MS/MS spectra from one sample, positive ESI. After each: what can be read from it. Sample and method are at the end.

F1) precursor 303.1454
strong (>30%): 110.071 [C5H8N3+]
medium (5-30%): 303.145 [C15H19N4O3+ (precursor)] 285.134 [C15H17N4O2+] 226.894 156.077 [C6H10N3O2+] 93.045 [C5H5N2+] 83.060 [C4H7N2+]
weak (<5%): 280.867 257.139 180.888 156.107 138.066 117.965 89.863
Result: C15H19N4O3+; most likely C15H18N4O3 as [M+H]+. No structure assigned. RT = 72 s.
Candidates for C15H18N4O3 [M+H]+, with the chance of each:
- Histidinyl-Phenylalanine, NC(Cc1cnc[nH]1)C(=O)NC(Cc1ccccc1)C(=O)O, p=0.19
- Phe-his, NC(Cc1ccccc1)C(=O)NC(Cc1cnc[nH]1)C(=O)O, p=0.04
- none of these, p=0.77

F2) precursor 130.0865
strong (>30%): 130.086 [C6H12NO2+ (precursor)] 85.028 [C4H5O2+] 84.044 [C4H6NO+]
medium (5-30%): 125.961 112.076 [C6H10NO+] 107.951 89.940 84.081 [C5H10N+] 74.024 [C2H4NO2+] 72.937 71.929 70.065 [C4H8N+] 57.034 [C3H5O+]
weak (<5%): 120.152 99.105 97.929 57.070
Result: The ion is C6H12NO2+. RT = 80 s

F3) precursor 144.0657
strong (>30%): 144.065 [C6H10NO3+ (precursor)] 126.055 [C6H8NO2+] 82.065 [C5H8N+]
medium (5-30%): 116.972 55.055 [C4H7+]
weak (<5%): 117.979 98.962 98.096 98.060 [C5H8NO+] 97.072 96.051 88.039 [C3H6NO2+] 85.065 84.960 70.065 58.943 57.935 54.034
Result: C6H10NO3+; most likely C6H9NO3 as [M+H]+. No structure assigned. RT = 80 s

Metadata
Species: Homo sapiens
Mass spectrometer: Q Exactive
Clinical group: cystic fibrosis
Treatment: after Trikafta
Project: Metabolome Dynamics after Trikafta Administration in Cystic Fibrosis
Keywords: Cystic fibrosis, TRIKAFTA
